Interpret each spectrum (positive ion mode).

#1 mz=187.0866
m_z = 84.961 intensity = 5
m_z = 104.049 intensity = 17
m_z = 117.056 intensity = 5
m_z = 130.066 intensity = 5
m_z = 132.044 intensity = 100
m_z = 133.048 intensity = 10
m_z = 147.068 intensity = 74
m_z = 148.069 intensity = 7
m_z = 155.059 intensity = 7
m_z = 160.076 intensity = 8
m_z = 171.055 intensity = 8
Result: Likely formula C11H10N2O ([M+H]+, ion C11H11N2O+). Likely class: Indoles and derivatives. Estimated probability 0.99. Eluted at 4.7 min.
Peaks:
  104.049 C7H6N+ (C4H5NO lost)
  130.066 C9H8N+ (C2H3NO lost)
  132.044 C8H6NO+ (C3H5N lost)
  147.068 C9H9NO+•
  160.076 C10H10NO+ (HCN lost)
  171.055 C10H7N2O+ (CH4 lost)
Chance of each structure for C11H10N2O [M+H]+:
  2-(5-methoxy-1H-indol-3-yl)acetonitrile, COc1ccc2[nH]cc(CC#N)c2c1, p=0.44
  COc1ccc2c(CC#N)c[nH]c2c1, p=0.13
  Caulilexin C, COn1cc(CC#N)c2ccccc21, p=0.04
  COc1cccc2[nH]cc(CC#N)c12, p=0.04
  none of these, p=0.35

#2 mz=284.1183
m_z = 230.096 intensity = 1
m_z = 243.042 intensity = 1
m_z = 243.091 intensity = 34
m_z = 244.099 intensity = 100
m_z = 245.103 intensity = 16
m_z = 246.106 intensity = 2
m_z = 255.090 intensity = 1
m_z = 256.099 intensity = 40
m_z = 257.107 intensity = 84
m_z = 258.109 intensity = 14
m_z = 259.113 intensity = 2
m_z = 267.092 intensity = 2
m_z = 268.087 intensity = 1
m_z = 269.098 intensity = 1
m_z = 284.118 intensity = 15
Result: Ion formula C19H14N3+; adduct and structure open. Estimated probability 0.92. Eluted at 5.8 min.
Peaks:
  243.091 C17H11N2+ (C2H3N lost)
  244.099 C17H12N2+•
  256.099 C18H12N2+•
  257.107 C18H13N2+ (HCN lost)
  284.118 C19H14N3+ (precursor)

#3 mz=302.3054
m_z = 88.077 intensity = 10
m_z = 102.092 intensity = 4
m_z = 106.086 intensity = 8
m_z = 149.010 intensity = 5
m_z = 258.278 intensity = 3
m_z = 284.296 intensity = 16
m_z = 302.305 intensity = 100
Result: Ion formula C18H40NO2+; adduct and structure open. Estimated probability 1.00. Eluted at 6.1 min.
Peaks:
  258.278 C16H36NO+ (C2H4O lost)
  284.296 C18H38NO+ (H2O lost)
  302.305 C18H40NO2+ (precursor)

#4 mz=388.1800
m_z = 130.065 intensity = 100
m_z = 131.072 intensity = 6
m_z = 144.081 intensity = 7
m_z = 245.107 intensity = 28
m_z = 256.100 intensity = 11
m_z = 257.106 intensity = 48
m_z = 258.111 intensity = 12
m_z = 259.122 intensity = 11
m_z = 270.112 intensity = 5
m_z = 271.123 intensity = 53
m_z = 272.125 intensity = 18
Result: Likely formula C27H21N3 ([M+H]+, ion C27H22N3+). Likely class: Indoles and derivatives. Estimated probability 0.97. Eluted at 6.5 min.
Peaks:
  130.065 C9H8N+
  144.081 C10H10N+
  245.107 C17H13N2+
  256.100 C18H12N2+•
  257.106 C18H13N2+
  271.123 C19H15N2+
Chance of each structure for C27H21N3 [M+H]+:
  HHCTI, c1ccc2c3c([nH]c2c1)Cc1c([nH]c2ccccc12)Cc1c([nH]c2ccccc12)C3, p=0.15
  3-[1,2-bis(1H-indol-3-yl)cyclopropyl]-1H-indole, c1ccc2c(C3CC3(c3c[nH]c4ccccc34)c3c[nH]c4ccccc34)c[nH]c2c1, p=0.09
  c1ccc2c(C3CC(c4c[nH]c5ccccc45)c4c3[nH]c3ccccc43)c[nH]c2c1, p=0.05
  3-[3,3-bis(1H-indol-3-yl)propylidene]indole, C1=Nc2ccccc2C1=CCC(c1c[nH]c2ccccc12)c1c[nH]c2ccccc12, p=0.04
  none of these, p=0.67

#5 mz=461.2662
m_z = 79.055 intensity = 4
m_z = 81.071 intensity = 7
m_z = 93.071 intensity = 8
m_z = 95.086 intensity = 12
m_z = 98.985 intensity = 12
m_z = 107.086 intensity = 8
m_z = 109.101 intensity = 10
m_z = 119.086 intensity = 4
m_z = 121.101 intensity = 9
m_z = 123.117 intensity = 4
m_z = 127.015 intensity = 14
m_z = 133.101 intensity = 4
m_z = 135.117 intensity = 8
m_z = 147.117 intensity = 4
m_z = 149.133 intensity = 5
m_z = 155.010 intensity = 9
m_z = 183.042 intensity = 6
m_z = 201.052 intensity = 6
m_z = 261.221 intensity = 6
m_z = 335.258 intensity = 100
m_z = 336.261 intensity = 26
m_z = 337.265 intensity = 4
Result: Likely formula C23H41O7P ([M+H]+, ion C23H42O7P+). Likely class: Glycerophospholipids. Estimated probability 1.00. Eluted at 6.8 min.
Peaks:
  81.071 C6H9+
  93.071 C7H9+
  95.086 C7H11+
  98.985 H4O4P+
  107.086 C8H11+
  109.101 C8H13+
  119.086 C9H11+
  121.101 C9H13+
  127.015 C2H8O4P+
  135.117 C10H15+
  149.133 C11H17+
  155.010 C3H8O5P+
  183.042 C5H12O5P+
  201.052 C5H14O6P+
  261.221 C18H29O+
  335.258 C21H35O3+
Chance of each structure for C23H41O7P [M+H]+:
  CCC=CCC=CCC=CCCCCCCCC(=O)OCC(O)COP(=O)(O)OCC, p=0.44
  CCC=CCC=CCC=CCCCCCCCC(=O)OC(CO)COP(=O)(O)OCC (in silico), p=0.04
  none of these, p=0.52

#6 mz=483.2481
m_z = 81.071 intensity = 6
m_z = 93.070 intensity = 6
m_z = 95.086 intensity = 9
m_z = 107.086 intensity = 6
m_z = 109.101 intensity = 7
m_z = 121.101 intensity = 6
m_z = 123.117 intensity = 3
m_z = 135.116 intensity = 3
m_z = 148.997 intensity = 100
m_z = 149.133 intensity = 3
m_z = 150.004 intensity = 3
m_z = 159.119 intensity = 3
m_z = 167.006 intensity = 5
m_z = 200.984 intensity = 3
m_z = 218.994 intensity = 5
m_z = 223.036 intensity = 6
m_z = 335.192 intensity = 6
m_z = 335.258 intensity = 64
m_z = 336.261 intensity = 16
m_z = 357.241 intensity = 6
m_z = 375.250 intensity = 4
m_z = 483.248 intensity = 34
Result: Likely formula C23H41O7P ([M+Na]+, ion C23H41NaO7P+). Likely class: Glycerophospholipids. Estimated probability 0.98. Eluted at 6.8 min.
Peaks:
  81.071 C6H9+
  93.070 C7H9+
  95.086 C7H11+
  107.086 C8H11+
  109.101 C8H13+
  121.101 C9H13+
  148.997 C2H7NaO4P+
  335.258 C21H35O3+
  375.250 C21H36NaO4+
  483.248 C23H41NaO7P+ (precursor)
Chance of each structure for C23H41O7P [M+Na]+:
  CCC=CCC=CCC=CCCCCCCCC(=O)OCC(O)COP(=O)(O)OCC, p=0.43
  CCC=CCC=CCC=CCCCCCCCC(=O)OC(CO)COP(=O)(O)OCC (in silico), p=0.03
  none of these, p=0.54

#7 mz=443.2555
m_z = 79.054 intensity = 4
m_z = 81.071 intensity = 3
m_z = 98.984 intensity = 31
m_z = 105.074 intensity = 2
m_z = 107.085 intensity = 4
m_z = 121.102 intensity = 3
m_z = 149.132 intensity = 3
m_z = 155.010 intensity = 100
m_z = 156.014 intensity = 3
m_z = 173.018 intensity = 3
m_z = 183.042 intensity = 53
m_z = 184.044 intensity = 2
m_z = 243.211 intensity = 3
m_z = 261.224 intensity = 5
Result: Ion formula C23H40O6P+; adduct and structure open. This ion alone may not settle the call. Estimated probability 0.95. Eluted at 6.8 min.
Peaks:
  98.984 H4O4P+
  155.010 C3H8O5P+
  183.042 C5H12O5P+

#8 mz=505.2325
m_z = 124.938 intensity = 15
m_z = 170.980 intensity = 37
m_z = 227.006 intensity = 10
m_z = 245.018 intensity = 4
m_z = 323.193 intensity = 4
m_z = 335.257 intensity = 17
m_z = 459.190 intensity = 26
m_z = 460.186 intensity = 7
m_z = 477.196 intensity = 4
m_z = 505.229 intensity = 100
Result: Unassigned. Eluted at 6.8 min.

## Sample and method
Source given for the study: food metagenome
MS platform: maXis
Preparation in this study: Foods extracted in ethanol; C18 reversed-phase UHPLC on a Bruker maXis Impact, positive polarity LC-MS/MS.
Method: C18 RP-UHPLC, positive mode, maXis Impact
Dose: 10x dilution
Extract: ethanol
Material: food
Project: FOOD Project - Plate 1
